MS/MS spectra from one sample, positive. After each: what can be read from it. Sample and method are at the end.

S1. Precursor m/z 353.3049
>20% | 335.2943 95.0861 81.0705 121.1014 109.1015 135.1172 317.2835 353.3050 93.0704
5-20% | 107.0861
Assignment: Composition C22H41O3+; not identified further. Elutes at 11.1 min.
Annotated peaks: m/z 353.3050 precursor | m/z 335.2943 C22H39O2+ (loss of H2O) | m/z 317.2835 C22H37O+ (loss of 2 H2O) | m/z 135.1172 C10H15+ | m/z 109.1015 C8H13+ | m/z 107.0861 C8H11+ | m/z 95.0861 C7H11+ | m/z 93.0704 C7H9+ | m/z 81.0705 C6H9+

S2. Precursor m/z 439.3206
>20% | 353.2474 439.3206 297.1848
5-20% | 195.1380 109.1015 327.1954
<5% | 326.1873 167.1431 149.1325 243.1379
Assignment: Composition C29H43O3+; not identified further. Elutes at 11.1 min.
Annotated peaks: m/z 439.3206 precursor | m/z 353.2474 C24H33O2+ (loss of C5H10O) | m/z 327.1954 C21H27O3+ | m/z 297.1848 C20H25O2+ | m/z 195.1380 C12H19O2+ | m/z 109.1015 C8H13+

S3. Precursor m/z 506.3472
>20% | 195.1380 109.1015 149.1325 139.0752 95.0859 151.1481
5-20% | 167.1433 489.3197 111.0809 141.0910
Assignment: C29H48NO6+; most likely C29H44O6 as [M+NH4]+. No structure assigned. Elutes at 11.2 min.
Annotated peaks: m/z 195.1380 C12H19O2+ | m/z 167.1433 C11H19O+ | m/z 151.1481 C11H19+ | m/z 149.1325 C11H17+ | m/z 141.0910 C8H13O2+ | m/z 139.0752 C8H11O2+ | m/z 111.0809 C7H11O+ | m/z 109.1015 C8H13+ | m/z 95.0859 C7H11+

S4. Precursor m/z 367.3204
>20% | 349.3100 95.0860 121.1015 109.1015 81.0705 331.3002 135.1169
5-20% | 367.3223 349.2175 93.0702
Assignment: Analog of FA 20:2; mass difference +58.0419, +C3H6O. (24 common, 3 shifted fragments) So [M+H]+ of C23H42O3. Treat the relationship as a lead only. Elutes at 11.3 min.
Annotated peaks: m/z 367.3223 precursor | m/z 349.3100 C23H41O2+ (loss of H2O) | m/z 331.3002 C23H39O+ (loss of 2 H2O) | m/z 135.1169 C10H15+ | m/z 109.1015 C8H13+ | m/z 95.0860 C7H11+ | m/z 93.0702 C7H9+ | m/z 81.0705 C6H9+

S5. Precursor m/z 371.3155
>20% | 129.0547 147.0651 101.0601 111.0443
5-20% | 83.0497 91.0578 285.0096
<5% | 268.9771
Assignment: Level 3: C22H42O4 | [M+H]+ | Di(2-ethylhexyl) adipate or isomer | CCCCC(CC)COC(=O)CCCCC(=O)OCC(CC)CCCC. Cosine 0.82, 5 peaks. Elutes at 11.8 min.
Annotated peaks: m/z 147.0651 C6H11O4+ | m/z 129.0547 C6H9O3+ | m/z 111.0443 C6H7O2+ | m/z 101.0601 C5H9O2+ | m/z 83.0497 C5H7O+

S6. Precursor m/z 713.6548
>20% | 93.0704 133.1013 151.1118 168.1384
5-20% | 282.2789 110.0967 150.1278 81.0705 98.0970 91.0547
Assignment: Level 4: C46H84N2O3 | [M+H]+. Elutes at 12.2 min.
Annotated peaks: m/z 282.2789 C18H36NO+ | m/z 168.1384 C10H18NO+ | m/z 151.1118 C10H15O+ | m/z 150.1278 C10H16N+ | m/z 133.1013 C10H13+ | m/z 110.0967 C7H12N+ | m/z 98.0970 C6H12N+ | m/z 93.0704 C7H9+ | m/z 91.0547 C7H7+ | m/z 81.0705 C6H9+

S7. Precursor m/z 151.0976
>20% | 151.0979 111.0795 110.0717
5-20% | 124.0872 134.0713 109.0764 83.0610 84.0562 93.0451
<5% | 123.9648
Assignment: Composition C7H11N4+; not identified further. Elutes at 12.8 min.
Annotated peaks: m/z 151.0979 precursor | m/z 134.0713 C7H8N3+ (loss of NH3) | m/z 124.0872 C6H10N3+ (loss of HCN) | m/z 110.0717 C5H8N3+ (loss of C2H3N) | m/z 109.0764 C6H9N2+ (loss of CH2N2) | m/z 93.0451 C5H5N2+ (loss of C2H6N2) | m/z 84.0562 C3H6N3+ (loss of C4H5N) | m/z 83.0610 C4H7N2+ (loss of C3H4N2)

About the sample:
Source given for the study: environmental samples
MS platform: Q Exactive
Study design: Coastal seawater dissolved organic matter extracted by solid phase (PPL) from Hawaii sites was profiled by non-targeted LC-MS/MS. Samples come from two surveys (SMART and MBHUI) with blanks and QC runs.
Preparation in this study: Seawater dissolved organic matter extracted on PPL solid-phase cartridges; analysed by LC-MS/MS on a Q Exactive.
Extract: PPL solid phase extraction
Material: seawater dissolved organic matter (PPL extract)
Setting: coastal survey (MBHUI)
Data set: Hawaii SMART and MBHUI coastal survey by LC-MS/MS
Keywords: DOM, Hawaii, Non-targeted LC-MS/MS
Accession: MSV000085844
